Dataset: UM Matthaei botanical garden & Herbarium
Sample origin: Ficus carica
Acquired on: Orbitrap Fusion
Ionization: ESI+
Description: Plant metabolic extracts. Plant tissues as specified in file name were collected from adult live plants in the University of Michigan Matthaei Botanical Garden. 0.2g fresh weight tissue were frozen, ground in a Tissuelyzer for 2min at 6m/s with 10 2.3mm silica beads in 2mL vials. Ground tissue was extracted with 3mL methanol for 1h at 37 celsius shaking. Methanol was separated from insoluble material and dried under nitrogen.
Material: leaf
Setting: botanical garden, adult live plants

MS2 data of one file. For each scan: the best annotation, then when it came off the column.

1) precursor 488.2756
72.0815 12 [C4H10N+]
89.1077 5 [C4H13N2+]
126.1279 4 [C8H16N+]
143.1543 2 [C8H19N2+]
160.1804 3 [C8H22N3+]
218.1178 6 [C13H16NO2+]
222.1123 17 [C12H16NO3+]
236.1277 14
253.1542 7
267.1701 2 [C14H23N2O3+]
307.2012 24
324.2281 35 [C17H30N3O3+]
470.2616 7
488.2755 100 [C26H38N3O6+ (precursor)]
ID: Likely formula C26H37N3O6 ([M+H]+, ion C26H38N3O6+). Estimated probability 0.99. RT = 226 s.
Candidates for C26H37N3O6 [M+H]+, with the chance of each: O=C(CCc1ccc(O)c(O)c1)NCCCCNCCCCNC(=O)CCc1ccc(O)c(O)c1 (in silico): 7% | COc1cc(CC(=O)NCCCCNCCCCNC(=O)Cc2ccc(O)c(OC)c2)ccc1O (in silico): 3% | other: 90%

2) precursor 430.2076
69.0706 28 [C5H9+]
123.0445 7 [C7H7O2+]
165.0546 27 [C9H9O3+]
177.0545 50 [C10H9O3+]
183.0652 60 [C9H11O4+]
191.1066 33 [C12H15O2+]
195.0651 100 [C10H11O4+]
233.1176 17 [C14H17O3+]
251.1281 26 [C14H19O4+]
ID: Likely formula C20H28O9 ([M+NH4]+, ion C20H32NO9+). Estimated probability 0.99. RT = 303 s

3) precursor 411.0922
85.0288 5 [C4H5O2+]
109.0286 6 [C6H5O2+]
127.0390 12 [C6H7O3+]
163.0388 100 [C9H7O3+]
242.9972 5
ID: Ion formula C18H19O11+; adduct and structure open. Estimated probability 0.99. RT = 251 s

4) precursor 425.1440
85.0289 21 [C4H5O2+]
97.0288 5 [C5H5O2+]
127.0390 8 [C6H7O3+]
145.0495 11 [C6H9O4+]
187.0389 100 [C11H7O3+]
227.0701 8 [C14H11O3+]
263.0912 29 [C14H15O5+]
ID: Likely formula C20H24O10 ([M+H]+, ion C20H25O10+). Class: Coumarins and derivatives. Estimated probability 0.99. RT = 256 s.
Candidates for C20H24O10 [M+H]+, with the chance of each: Apterin, CC(C)(OC1OC(CO)C(O)C(O)C1O)C1Oc2ccc3ccc(=O)oc3c2C1O: 21% | Smyrindioloside, CC(C)(OC1OC(CO)C(O)C(O)C1O)C1Oc2cc3oc(=O)ccc3cc2C1O: 16% | CC(C)(O)C1Oc2cc3oc(=O)ccc3cc2C1OC1OC(CO)C(O)C(O)C1O: 15% | CC(C)(O)C1Oc2ccc3ccc(=O)oc3c2C1OC1OC(CO)C(O)C(O)C1O (in silico): 3% | other: 45%

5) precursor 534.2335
76.1050 6
121.0650 11 [C8H9O+]
166.1228 27 [C10H16NO+]
207.0651 100 [C11H11O4+]
231.7588 6
351.1096 14
369.1165 7
373.8781 7
424.7280 6
429.6984 6
494.6879 7
534.2344 45 [C27H36NO10+ (precursor)]
ID: Likely formula C27H35NO10 ([M+H]+, ion C27H36NO10+). Estimated probability 0.94. RT = 249 s.
Candidates for C27H35NO10 [M+H]+, with the chance of each: COc1cc(C=CC(=O)OCC2OC(Oc3ccc(CCN(C)C)cc3)C(O)C(O)C2O)cc(OC)c1O (in silico): 19% | other: 81%

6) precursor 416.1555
177.0545 100 [C10H9O3+]
219.0653 51 [C12H11O4+]
237.0753 37
261.0736 4
ID: Likely formula C18H22O10 ([M+NH4]+, ion C18H26NO10+). Estimated probability 0.99. RT = 279 s.
Candidates for C18H22O10 [M+NH4]+, with the chance of each: Picraquassioside A, COc1c(CCC(=O)O)c(OC2OC(CO)C(O)C(O)C2O)cc2occc12: 9% | COc1cc2occc2c(OC2OC(CO)C(O)C(O)C2O)c1CCC(=O)O: 5% | other: 86%

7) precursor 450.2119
149.0596 7 [C9H9O2+]
177.0545 12 [C10H9O3+]
181.0858 13 [C10H13O3+]
209.0807 100 [C11H13O4+]
300.0583 7
330.0686 6
354.0686 6
414.0895 4
ID: Likely formula C23H28O8 ([M+NH4]+, ion C23H32NO8+). Estimated probability 0.96. RT = 246 s

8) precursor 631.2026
175.0391 16 [C10H7O3+]
207.0650 100 [C11H11O4+]
263.0907 19
351.1078 7 [C17H19O8+]
ID: Likely formula C31H34O14 ([M+H]+, ion C31H35O14+). Estimated probability 0.99. RT = 316 s.
Candidates for C31H34O14 [M+H]+, with the chance of each: Rutaretin 1'-(6''-sinapoylglucoside), COc1cc(C=CC(=O)OCC2OC(OC(C)(C)C3Cc4cc5ccc(=O)oc5c(O)c4O3)C(O)C(O)C2O)cc(OC)c1O: 42% | other: 58%

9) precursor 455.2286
84.0813 18 [C5H10N+]
118.0653 6 [C8H8N+]
120.0809 5 [C8H10N+]
129.1023 31 [C6H13N2O+]
146.0600 100 [C9H8NO+]
155.0815 8 [C7H11N2O2+]
273.1236 5 [C15H17N2O3+]
274.1549 15 [C15H20N3O2+]
290.1497 12 [C15H20N3O3+]
293.1489 5
310.1760 31 [C15H24N3O4+]
336.1551 14
455.2287 47 [C24H31N4O5+ (precursor)]
ID: Ion formula C24H31N4O5+; adduct and structure open. Estimated probability 0.98. RT = 228 s

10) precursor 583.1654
121.0285 100 [C7H5O2+]
163.0391 42 [C9H7O3+]
261.0396 27 [C13H9O6+]
291.0495 32
309.0608 29 [C14H13O8+]
315.0494 28
345.0609 32 [C17H13O8+]
363.0691 39
375.0710 34 [C18H15O9+]
379.0804 40
393.0797 69
409.0909 27
411.0934 44 [C18H19O11+]
427.1026 27
ID: Likely formula C26H30O15 ([M+H]+, ion C26H31O15+). Estimated probability 0.98. RT = 221 s.
Candidates for C26H30O15 [M+H]+, with the chance of each: O=C(CC(=O)c1c(O)c(C2OCC(O)C(O)C2O)c(O)c(C2OC(CO)C(O)C(O)C2O)c1O)c1ccc(O)cc1: 12% | other: 88%
